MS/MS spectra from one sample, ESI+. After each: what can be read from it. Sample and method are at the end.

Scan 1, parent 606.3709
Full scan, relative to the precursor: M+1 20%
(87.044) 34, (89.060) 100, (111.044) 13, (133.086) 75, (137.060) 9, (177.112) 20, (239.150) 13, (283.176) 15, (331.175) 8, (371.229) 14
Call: C26H56NO14+; most likely C26H52O14 as [M+NH4]+. No structure assigned. Estimated probability 0.92. RT 93 s. Energy setting: 35.
Structure candidates for C26H52O14 [M+NH4]+, most likely first: COC(=O)CCOCCOCCOCCOCCOCCOCCOCCOCCOCCOCCOCCO (0.27) | OCCOCCOCCOCCOCCOCCOC=COCCOCCOCCOCCOCCOCCO (in silico) (0.04) | CC(=O)OCCOCCOCCOCCOCCOCCOCCOCCOCCOCCOCCOCCO (in silico) (0.03) | none of these (0.66)
Fragment ions: 87.044 C4H7O2+ | 89.060 C4H9O2+ | 111.044 C6H7O2+ | 137.060 C8H9O2+ | 177.112 C8H17O4+ | 239.150 C10H23O6+ | 283.176 C12H27O7+ | 331.175 C16H27O7+ | 371.229 C16H35O9+

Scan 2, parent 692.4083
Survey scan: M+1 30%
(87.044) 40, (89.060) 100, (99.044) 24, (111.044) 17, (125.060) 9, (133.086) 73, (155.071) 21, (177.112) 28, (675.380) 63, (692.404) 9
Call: C30H62NO16+; most likely C30H58O16 as [M+NH4]+. No structure assigned. Estimated probability 0.95. RT 97 s. Energy setting: 35.
Fragment ions: 87.044 C4H7O2+ | 89.060 C4H9O2+ | 99.044 C5H7O2+ | 111.044 C6H7O2+ | 125.060 C7H9O2+ | 155.071 C8H11O3+ | 177.112 C8H17O4+ | 675.380 C30H59O16+ | 692.404 precursor

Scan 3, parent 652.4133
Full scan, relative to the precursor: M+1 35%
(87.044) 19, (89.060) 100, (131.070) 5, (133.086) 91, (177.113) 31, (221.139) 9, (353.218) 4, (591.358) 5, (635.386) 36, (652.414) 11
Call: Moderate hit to HO-PEG14-OH, OCCOCCOCCOCCOCCOCCOCCOCCOCCOCCOCCOCCOCCOCCO; C28H58O15 as [M+NH4]+. The formula is firmer than the structure. RT 97 s. Energy setting: 35.
Fragment ions: 87.044 C4H7O2+ | 89.060 C4H9O2+ | 131.070 C6H11O3+ | 177.113 C8H17O4+ | 221.139 C10H21O5+ | 353.218 C16H33O8+ | 635.386 C28H59O15+ | 652.414 precursor

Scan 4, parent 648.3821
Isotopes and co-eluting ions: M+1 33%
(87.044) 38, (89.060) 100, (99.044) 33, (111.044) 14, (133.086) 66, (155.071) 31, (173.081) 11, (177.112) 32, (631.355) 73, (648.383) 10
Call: C28H58NO15+; most likely C28H54O15 as [M+NH4]+. No structure assigned. Estimated probability 0.94. RT 97 s. Energy setting: 35.
Structure candidates for C28H54O15 [M+NH4]+, most likely first: OCCOCCOCCOCCOCCOCCOC1COC2C(OCCOCCOCCOCCOCCO)COC12 (in silico) (0.14) | none of these (0.86)
Fragment ions: 87.044 C4H7O2+ | 89.060 C4H9O2+ | 99.044 C5H7O2+ | 111.044 C6H7O2+ | 155.071 C8H11O3+ | 173.081 C8H13O4+ | 177.112 C8H17O4+ | 631.355 C28H55O15+ | 648.383 precursor

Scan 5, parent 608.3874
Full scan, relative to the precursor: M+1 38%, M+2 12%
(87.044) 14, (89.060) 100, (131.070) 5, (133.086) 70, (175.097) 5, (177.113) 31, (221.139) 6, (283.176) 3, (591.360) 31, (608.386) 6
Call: Formula C26H54O14, ion [M+NH4]+. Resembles HO-PEG13-OH (C(COCCOCCOCCOCCOCCOCCO)OCCOCCOCCOCCOCCOCCO) but not peak for peak; possibly an isomer. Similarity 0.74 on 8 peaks. RT 98 s. Energy setting: 35.
Fragment ions: 87.044 C4H7O2+ | 89.060 C4H9O2+ | 177.113 C8H17O4+ | 221.139 C10H21O5+ | 608.386 precursor

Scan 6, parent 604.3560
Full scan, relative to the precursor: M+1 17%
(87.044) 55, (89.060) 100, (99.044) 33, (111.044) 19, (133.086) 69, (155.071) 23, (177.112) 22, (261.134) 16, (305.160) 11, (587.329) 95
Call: C26H54NO14+; most likely C26H50O14 as [M+NH4]+. No structure assigned. Estimated probability 0.92. RT 98 s. Energy setting: 35.
Fragment ions: 87.044 C4H7O2+ | 89.060 C4H9O2+ | 99.044 C5H7O2+ | 111.044 C6H7O2+ | 155.071 C8H11O3+ | 177.112 C8H17O4+ | 261.134 C12H21O6+ | 305.160 C14H25O7+ | 587.329 C26H51O14+

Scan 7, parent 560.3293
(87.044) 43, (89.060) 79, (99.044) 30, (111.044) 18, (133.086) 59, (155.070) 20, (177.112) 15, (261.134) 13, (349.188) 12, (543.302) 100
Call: C24H50NO13+; most likely C24H46O13 as [M+NH4]+. No structure assigned. Estimated probability 0.94. RT 99 s. Energy setting: 35.
Fragment ions: 87.044 C4H7O2+ | 89.060 C4H9O2+ | 99.044 C5H7O2+ | 111.044 C6H7O2+ | 155.070 C8H11O3+ | 177.112 C8H17O4+ | 261.134 C12H21O6+ | 543.302 C24H47O13+

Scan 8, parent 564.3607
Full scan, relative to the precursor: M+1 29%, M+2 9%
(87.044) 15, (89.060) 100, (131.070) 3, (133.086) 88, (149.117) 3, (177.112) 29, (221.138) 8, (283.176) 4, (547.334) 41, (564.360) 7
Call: Tentative: dodecaethylene glycol (C24H50O13, [M+NH4]+), OCCOCCOCCOCCOCCOCCOCCOCCOCCOCCOCCOCCO, or a close isomer. RT 99 s. Energy setting: 35.
Fragment ions: 87.044 C4H7O2+ | 89.060 C4H9O2+ | 131.070 C6H11O3+ | 177.112 C8H17O4+ | 221.138 C10H21O5+ | 547.334 C24H51O13+ | 564.360 precursor

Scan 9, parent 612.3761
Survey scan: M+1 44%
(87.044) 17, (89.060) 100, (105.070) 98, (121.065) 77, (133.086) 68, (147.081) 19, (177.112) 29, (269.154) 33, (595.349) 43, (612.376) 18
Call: Ion formula C32H54NO10+; adduct and structure open. Estimated probability 0.90. RT 110 s. Energy setting: 35.
Fragment ions: 87.044 C4H7O2+ | 89.060 C4H9O2+ | 105.070 C8H9+ | 121.065 C8H9O+ | 147.081 C10H11O+ | 177.112 C8H17O4+ | 269.154 C18H21O2+ | 595.349 C32H51O10+ | 612.376 precursor

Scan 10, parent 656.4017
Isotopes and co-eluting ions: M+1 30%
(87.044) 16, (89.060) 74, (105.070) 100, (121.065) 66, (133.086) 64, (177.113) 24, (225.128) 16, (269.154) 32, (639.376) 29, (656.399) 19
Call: C34H58NO11+; most likely C34H54O11 as [M+NH4]+. No structure assigned. Estimated probability 0.97. RT 111 s. Energy setting: 35.
Structure candidates for C34H54O11 [M+NH4]+, most likely first: CC(c1ccccc1)c1ccc(OCCOCCOCCOCCOCCOCCOCCOCCOCCOCCO)cc1 (in silico) (0.08) | CC(c1ccccc1)c1ccccc1OCCOCCOCCOCCOCCOCCOCCOCCOCCOCCO (in silico) (0.03) | none of these (0.89)
Fragment ions: 87.044 C4H7O2+ | 89.060 C4H9O2+ | 105.070 C8H9+ | 121.065 C8H9O+ | 177.113 C8H17O4+ | 225.128 C16H17O+ | 269.154 C18H21O2+ | 639.376 C34H55O11+ | 656.399 precursor

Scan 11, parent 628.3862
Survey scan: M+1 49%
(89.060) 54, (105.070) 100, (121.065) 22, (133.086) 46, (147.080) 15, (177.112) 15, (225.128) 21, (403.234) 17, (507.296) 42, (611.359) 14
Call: Ion formula probably C36H54NO8+. Estimated probability 0.78. RT 121 s. Energy setting: 35.
Fragment ions: 105.070 C8H9+ | 121.065 C8H9O+ | 147.080 C10H11O+ | 225.128 C16H17O+ | 403.234 C20H35O8+ | 507.296 C28H43O8+ | 611.359 C36H51O8+

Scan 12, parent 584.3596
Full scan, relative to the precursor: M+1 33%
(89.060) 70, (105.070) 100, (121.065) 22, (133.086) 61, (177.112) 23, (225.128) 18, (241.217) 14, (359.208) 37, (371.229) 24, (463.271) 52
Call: Precursor ion composition C34H50NO7+; no structure assigned. RT 124 s. Energy setting: 35.
Fragment ions: 105.070 C8H9+ | 121.065 C8H9O+ | 225.128 C16H17O+ | 241.217 C15H29O2+ | 359.208 C18H31O7+ | 463.271 C26H39O7+

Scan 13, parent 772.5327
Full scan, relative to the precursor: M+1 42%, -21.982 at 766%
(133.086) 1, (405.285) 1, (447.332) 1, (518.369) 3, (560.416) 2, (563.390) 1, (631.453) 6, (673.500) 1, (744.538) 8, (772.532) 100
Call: C39H71N7NaO7+; most likely C39H71N7O7 as [M+Na]+. No structure assigned. Class: Carboxylic acids and derivatives. Another ion of the same compound would help confirm this. Estimated probability 0.92. RT 127 s. Energy setting: 35.
Fragment ions: 563.390 C27H52N6NaO5+ | 744.538 C38H71N7NaO6+ | 772.532 precursor

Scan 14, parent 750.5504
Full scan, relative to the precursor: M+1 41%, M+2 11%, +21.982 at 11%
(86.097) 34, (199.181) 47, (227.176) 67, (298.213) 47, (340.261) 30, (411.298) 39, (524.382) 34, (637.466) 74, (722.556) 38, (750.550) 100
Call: C39H72N7O7+; most likely C39H71N7O7 as [M+H]+. No structure assigned. Class: Carboxylic acids and derivatives. Estimated probability 0.99. RT 127 s. Energy setting: 35.
Structure candidates for C39H71N7O7 [M+H]+, most likely first: CC(C)CC1NC(=O)C(C)NC(=O)C(CC(C)C)NC(=O)C(CC(C)C)NC(=O)C(CC(C)C)NC(=O)C(CC(C)C)NC(=O)C(CC(C)C)NC1=O (in silico) (0.13) | none of these (0.87)
Fragment ions: 86.097 C5H12N+ | 199.181 C11H23N2O+ | 227.176 C12H23N2O2+ | 298.213 C15H28N3O3+ | 340.261 C18H34N3O3+ | 524.382 C27H50N5O5+ | 637.466 C33H61N6O6+ | 722.556 C38H72N7O6+ | 750.550 precursor

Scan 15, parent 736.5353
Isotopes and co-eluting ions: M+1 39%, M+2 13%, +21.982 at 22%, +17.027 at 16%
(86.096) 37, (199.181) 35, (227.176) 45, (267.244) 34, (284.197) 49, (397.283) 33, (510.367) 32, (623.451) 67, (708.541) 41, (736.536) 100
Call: C38H70N7O7+; most likely C38H69N7O7 as [M+H]+. No structure assigned. Class: Carboxylic acids and derivatives. Estimated probability 0.94. RT 127 s. Energy setting: 35.
Fragment ions: 86.096 C5H12N+ | 199.181 C11H23N2O+ | 227.176 C12H23N2O2+ | 267.244 C16H31N2O+ | 284.197 C14H26N3O3+ | 708.541 C37H70N7O6+ | 736.536 precursor

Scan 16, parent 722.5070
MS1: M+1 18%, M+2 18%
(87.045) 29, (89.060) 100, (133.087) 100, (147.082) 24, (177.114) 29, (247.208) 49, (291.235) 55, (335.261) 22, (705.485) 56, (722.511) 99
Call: No annotation. RT 128 s. Energy setting: 35.

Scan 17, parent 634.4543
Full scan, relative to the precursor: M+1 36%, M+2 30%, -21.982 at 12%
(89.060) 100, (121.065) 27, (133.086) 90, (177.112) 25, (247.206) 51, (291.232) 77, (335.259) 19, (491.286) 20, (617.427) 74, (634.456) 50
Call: Tentative: Nonoxynol-9 (C33H60O10, [M+NH4]+), CCCCCCCCCc1ccc(OCCOCCOCCOCCOCCOCCOCCOCCOCCO)cc1, or a close isomer. RT 131 s. Energy setting: 35.
Fragment ions: 89.060 C4H9O2+ | 121.065 C8H9O+ | 177.112 C8H17O4+ | 247.206 C17H27O+ | 291.232 C19H31O2+ | 335.259 C21H35O3+ | 491.286 C24H43O10+ | 617.427 C33H61O10+ | 634.456 precursor

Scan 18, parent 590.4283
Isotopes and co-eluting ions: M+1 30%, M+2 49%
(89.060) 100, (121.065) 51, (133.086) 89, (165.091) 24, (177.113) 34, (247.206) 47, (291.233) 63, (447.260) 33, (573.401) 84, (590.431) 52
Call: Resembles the [M+NH4]+ spectrum of Nonoxynol-9 (CCCCCCCCCc1ccc(OCCOCCOCCOCCOCCOCCOCCOCCOCCO)cc1, m/z 634.4525); the precursor differs by -C2H4O. Formula C31H56O9, [M+NH4]+. The formula is firmer than the structure. RT 134 s. Energy setting: 35.
Fragment ions: 121.065 C8H9O+ | 165.091 C10H13O2+ | 247.206 C17H27O+ | 291.233 C19H31O2+ | 447.260 C22H39O9+ | 573.401 C31H57O9+ | 590.431 precursor

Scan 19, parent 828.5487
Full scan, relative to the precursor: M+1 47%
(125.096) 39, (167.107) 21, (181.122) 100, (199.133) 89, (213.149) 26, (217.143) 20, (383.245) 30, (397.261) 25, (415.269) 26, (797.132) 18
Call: Ion formula C44H78NO13+; adduct and structure open. Estimated probability 0.99. RT 134 s. Energy setting: 35.
Fragment ions: 125.096 C8H13O+ | 167.107 C10H15O2+ | 181.122 C11H17O2+ | 199.133 C11H19O3+ | 213.149 C12H21O3+ | 217.143 C11H21O4+ | 383.245 C24H33NO3+• | 397.261 C25H35NO3+• | 415.269 C22H39O7+

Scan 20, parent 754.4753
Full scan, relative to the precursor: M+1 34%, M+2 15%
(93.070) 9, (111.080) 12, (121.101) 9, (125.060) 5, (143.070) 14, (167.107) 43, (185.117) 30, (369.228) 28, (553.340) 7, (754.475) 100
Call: Ion formula C40H68NO12+; adduct and structure open. Estimated probability 1.00. RT 142 s. Energy setting: 35.
Fragment ions: 93.070 C7H9+ | 111.080 C7H11O+ | 121.101 C9H13+ | 125.060 C7H9O2+ | 143.070 C7H11O3+ | 167.107 C10H15O2+ | 185.117 C10H17O3+ | 369.228 C20H33O6+ | 754.475 precursor

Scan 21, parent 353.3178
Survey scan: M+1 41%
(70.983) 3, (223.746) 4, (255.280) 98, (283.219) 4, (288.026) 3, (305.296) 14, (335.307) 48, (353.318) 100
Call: Ion formula probably C21H41N2O2+. Estimated probability 0.78. RT 142 s. Energy setting: 35.
Fragment ions: 255.280 C16H35N2+ | 305.296 C20H37N2+ | 335.307 C21H39N2O+ | 353.318 precursor

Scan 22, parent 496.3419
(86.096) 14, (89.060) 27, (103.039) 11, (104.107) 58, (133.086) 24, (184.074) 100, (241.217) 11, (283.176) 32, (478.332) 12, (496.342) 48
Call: C24H50NO7P, [M+H]+: LPC 16:0 or an isomer (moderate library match). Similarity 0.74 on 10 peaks. RT 145 s. Energy setting: 35.
Fragment ions: 86.096 C5H12N+ | 104.107 C5H14NO+ | 184.074 C5H15NO4P+ | 496.342 precursor

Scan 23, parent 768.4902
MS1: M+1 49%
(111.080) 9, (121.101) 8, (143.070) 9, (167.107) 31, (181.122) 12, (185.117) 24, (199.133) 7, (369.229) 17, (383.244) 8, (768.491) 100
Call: Ion formula C41H70NO12+; adduct and structure open. Estimated probability 1.00. RT 151 s. Energy setting: 35.
Fragment ions: 111.080 C7H11O+ | 121.101 C9H13+ | 143.070 C7H11O3+ | 167.107 C10H15O2+ | 181.122 C11H17O2+ | 185.117 C10H17O3+ | 199.133 C11H19O3+ | 369.229 C23H31NO3+• | 383.244 C21H35O6+ | 768.491 precursor

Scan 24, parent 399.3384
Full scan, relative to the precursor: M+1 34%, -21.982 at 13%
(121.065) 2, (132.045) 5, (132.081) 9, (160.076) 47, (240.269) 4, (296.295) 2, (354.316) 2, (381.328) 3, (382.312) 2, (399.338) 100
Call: Best formula C26H42N2O as [M+H]+; not identified further. RT 153 s. Energy setting: 35.
Fragment ions: 121.065 C8H9O+ | 132.045 C8H6NO+ | 132.081 C9H10N+ | 160.076 C10H10NO+ | 240.269 C16H34N+ | 296.295 C19H38NO+ | 354.316 C25H40N+ | 381.328 C26H41N2+ | 399.338 precursor

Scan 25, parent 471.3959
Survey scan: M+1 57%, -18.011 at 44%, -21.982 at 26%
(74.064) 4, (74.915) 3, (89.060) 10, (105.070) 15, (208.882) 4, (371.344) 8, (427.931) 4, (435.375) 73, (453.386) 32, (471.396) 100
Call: Best formula C30H50N2O2 as [M+H]+; not identified further. RT 153 s. Energy setting: 35.
Fragment ions: 105.070 C8H9+ | 371.344 C25H43N2+ | 435.375 C30H47N2+ | 453.386 C30H49N2O+ | 471.396 precursor

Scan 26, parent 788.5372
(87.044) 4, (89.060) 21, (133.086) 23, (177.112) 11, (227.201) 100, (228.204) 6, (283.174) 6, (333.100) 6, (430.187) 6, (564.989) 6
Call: Ion formula C38H78NO15+; adduct and structure open. Estimated probability 0.93. RT 156 s. Energy setting: 35.
Structure candidates for C38H74O15 [M+NH4]+, most likely first: CCCCCCCCCCCC(=O)OCCOCCOCCOCCOCCOCCOCCOCCOCCOCCOCCOCCOC(C)=O (0.13) | CCCCCCCCCCCC(=O)OCCOCCOCCOCCOCCOCCOCCOCCOCCOCCOCCOCCC(=O)OC (0.06) | none of these (0.81)
Fragment ions: 87.044 C4H7O2+ | 89.060 C4H9O2+ | 177.112 C8H17O4+ | 227.201 C14H27O2+

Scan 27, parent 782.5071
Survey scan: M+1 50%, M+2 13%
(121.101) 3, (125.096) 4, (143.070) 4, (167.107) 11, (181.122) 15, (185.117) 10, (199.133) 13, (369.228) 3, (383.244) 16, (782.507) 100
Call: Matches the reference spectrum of Dinactin. Formula C42H68O12, ion [M+NH4]+, structure CCC1CC2CCC(O2)C(C)C(=O)OC(C)CC2CCC(O2)C(C)C(=O)OC(CC)CC2CCC(O2)C(C)C(=O)OC(C)CC2CCC(O2)C(C)C(=O)O1. Regioisomers cannot be ruled out by MS2. RT 158 s. Energy setting: 35.
Fragment ions: 121.101 C9H13+ | 125.096 C8H13O+ | 143.070 C7H11O3+ | 167.107 C10H15O2+ | 181.122 C11H17O2+ | 185.117 C10H17O3+ | 199.133 C11H19O3+ | 369.228 C20H33O6+ | 383.244 C21H35O6+ | 782.507 precursor

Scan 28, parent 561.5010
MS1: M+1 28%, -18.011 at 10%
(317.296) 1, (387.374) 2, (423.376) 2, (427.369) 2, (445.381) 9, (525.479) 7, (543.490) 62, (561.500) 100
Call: C35H65N2O3+; most likely C35H64N2O3 as [M+H]+. No structure assigned. Estimated probability 0.72. RT 163 s. Energy setting: 35.
Structure candidates for C35H64N2O3 [M+H]+, most likely first: CCCCCCCCCCCCC(O)C1CCC(C(O)CCCCCCCCCCCCCc2ncccn2)O1 (in silico) (0.10) | CCCCCCCCCCCCCC(O)C1CCC(C(O)CCCCCCCCCCCCc2ncccn2)O1 (in silico) (0.03) | none of these (0.87)
Fragment ions: 445.381 C28H49N2O2+ | 525.479 C35H61N2O+ | 543.490 C35H63N2O2+ | 561.500 precursor

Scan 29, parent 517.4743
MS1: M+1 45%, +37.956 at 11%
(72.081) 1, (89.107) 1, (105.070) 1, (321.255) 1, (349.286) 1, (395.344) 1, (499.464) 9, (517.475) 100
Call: Formula only (level 4): C33H60N2O2, [M+H]+. RT 164 s. Energy setting: 35.
Fragment ions: 72.081 C4H10N+ | 89.107 C4H13N2+ | 105.070 C8H9+ | 321.255 C19H33N2O2+ | 349.286 C21H37N2O2+ | 499.464 C33H59N2O+ | 517.475 precursor

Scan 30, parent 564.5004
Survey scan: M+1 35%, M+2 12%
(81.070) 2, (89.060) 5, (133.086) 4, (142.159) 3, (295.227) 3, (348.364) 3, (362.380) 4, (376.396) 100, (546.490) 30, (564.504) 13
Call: Ion formula probably C35H66NO4+. Estimated probability 0.78. RT 164 s. Energy setting: 35.
Fragment ions: 362.380 C25H48N+ | 376.396 C26H50N+ | 546.490 C35H64NO3+ | 564.504 precursor

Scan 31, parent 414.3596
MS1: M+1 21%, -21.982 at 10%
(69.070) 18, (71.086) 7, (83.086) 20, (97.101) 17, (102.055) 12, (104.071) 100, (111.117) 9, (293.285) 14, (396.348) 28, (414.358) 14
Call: Ion formula C24H48NO4+; adduct and structure open. Estimated probability 1.00. RT 165 s. Energy setting: 35.
Fragment ions: 69.070 C5H9+ | 71.086 C5H11+ | 83.086 C6H11+ | 97.101 C7H13+ | 102.055 C4H8NO2+ | 104.071 C4H10NO2+ | 111.117 C8H15+ | 293.285 C20H37O+ | 396.348 C24H46NO3+ | 414.358 precursor

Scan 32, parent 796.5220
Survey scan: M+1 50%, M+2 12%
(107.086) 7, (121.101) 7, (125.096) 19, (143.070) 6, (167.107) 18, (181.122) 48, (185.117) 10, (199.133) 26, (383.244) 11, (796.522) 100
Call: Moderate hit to Trinactin, C1C(CC)OC(=O)C(C)C2CCC(CC(CC)OC(=O)C(C)C3CCC(CC(C)OC(=O)C(C)C4CCC(CC(CC)OC(=O)C(C)C5CCC1O5)O4)O3)O2; C43H70O12 as [M+NH4]+. The formula is firmer than the structure. RT 166 s. Energy setting: 35.
Fragment ions: 107.086 C8H11+ | 121.101 C9H13+ | 125.096 C8H13O+ | 143.070 C7H11O3+ | 167.107 C10H15O2+ | 181.122 C11H17O2+ | 185.117 C10H17O3+ | 199.133 C11H19O3+ | 383.244 C21H35O6+ | 796.522 precursor

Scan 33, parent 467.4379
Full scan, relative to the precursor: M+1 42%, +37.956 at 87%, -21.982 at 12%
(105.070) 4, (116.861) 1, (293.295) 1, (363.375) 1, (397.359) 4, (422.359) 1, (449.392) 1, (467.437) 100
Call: C32H55N2+; most likely C32H55N2 as [M]+. No structure assigned. Class: Azoles. Estimated probability 0.95. RT 169 s. Energy setting: 35.
Structure candidates for C32H55N2 [M]+, most likely first: CCCCCCCCCCCCCCCCc1n(CCCCC)cc[n+]1CCc1ccccc1 (in silico) (0.21) | none of these (0.79)
Fragment ions: 105.070 C8H9+ | 293.295 C19H37N2+ | 363.375 C24H47N2+ | 397.359 C27H45N2+ | 467.437 precursor

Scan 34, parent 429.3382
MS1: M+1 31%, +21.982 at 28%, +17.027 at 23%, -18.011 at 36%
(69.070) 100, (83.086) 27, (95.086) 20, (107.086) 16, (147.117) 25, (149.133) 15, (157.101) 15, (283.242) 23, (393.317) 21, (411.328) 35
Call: Formula C28H44O3, ion [M+H]+. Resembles Ergosterol peroxide (CC(C)C(C)C=CC(C)C1CCC2C1(C)CCC1C23C=CC2(CC(O)CCC12C)OO3) but not peak for peak; possibly an isomer. RT 170 s. Energy setting: 35.
Fragment ions: 69.070 C5H9+ | 83.086 C6H11+ | 95.086 C7H11+ | 107.086 C8H11+ | 147.117 C11H15+ | 149.133 C11H17+ | 157.101 C12H13+ | 393.317 C28H41O+ | 411.328 C28H43O2+

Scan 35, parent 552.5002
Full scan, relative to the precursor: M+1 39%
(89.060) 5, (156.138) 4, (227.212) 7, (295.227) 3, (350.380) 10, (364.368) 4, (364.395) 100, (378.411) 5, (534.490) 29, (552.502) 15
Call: Ion formula probably C34H66NO4+. Estimated probability 0.73. RT 172 s. Energy setting: 35.
Fragment ions: 156.138 C9H18NO+ | 350.380 C24H48N+ | 364.395 C25H50N+ | 378.411 C26H52N+ | 534.490 C34H64NO3+ | 552.502 precursor

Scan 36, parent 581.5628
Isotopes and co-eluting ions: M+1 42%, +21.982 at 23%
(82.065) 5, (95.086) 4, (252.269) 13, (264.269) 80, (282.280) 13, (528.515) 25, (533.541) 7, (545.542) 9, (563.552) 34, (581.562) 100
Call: C36H73N2O3+; most likely C36H69NO3 as [M+NH4]+. No structure assigned. Estimated probability 0.92. RT 182 s. Energy setting: 35.
Fragment ions: 82.065 C5H8N+ | 95.086 C7H11+ | 252.269 C17H34N+ | 264.269 C18H34N+ | 282.280 C18H36NO+ | 528.515 C36H66NO+ | 533.541 C35H69N2O+ | 545.542 C36H69N2O+ | 563.552 C36H71N2O2+ | 581.562 precursor

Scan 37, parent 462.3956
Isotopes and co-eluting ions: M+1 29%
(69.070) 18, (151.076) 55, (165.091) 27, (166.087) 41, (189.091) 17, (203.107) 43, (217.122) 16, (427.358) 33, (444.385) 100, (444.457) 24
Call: Ion formula probably C29H52NO3+. Estimated probability 0.66. RT 187 s. Energy setting: 35.
Fragment ions: 69.070 C5H9+ | 151.076 C9H11O2+ | 165.091 C10H13O2+ | 166.087 C9H12NO2+ | 189.091 C12H13O2+ | 203.107 C13H15O2+ | 217.122 C14H17O2+ | 427.358 C29H47O2+ | 444.385 C29H50NO2+

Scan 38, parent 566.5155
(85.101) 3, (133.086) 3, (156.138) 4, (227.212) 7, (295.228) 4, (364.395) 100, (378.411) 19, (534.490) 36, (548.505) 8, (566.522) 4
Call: Ion formula probably C35H68NO4+. Estimated probability 0.72. RT 189 s. Energy setting: 35.
Fragment ions: 295.228 C18H31O3+ | 364.395 C25H50N+ | 378.411 C26H52N+ | 534.490 C34H64NO3+ | 548.505 C35H66NO3+

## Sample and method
Organism: Homo sapiens
Acquired on: Obitrap ID-X Tribrid
Method: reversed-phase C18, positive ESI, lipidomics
Decomposition stage: Skeletonised
Material: tibial bone
Time: 219 days post-mortem
Clinical group: deceased body donor
Study: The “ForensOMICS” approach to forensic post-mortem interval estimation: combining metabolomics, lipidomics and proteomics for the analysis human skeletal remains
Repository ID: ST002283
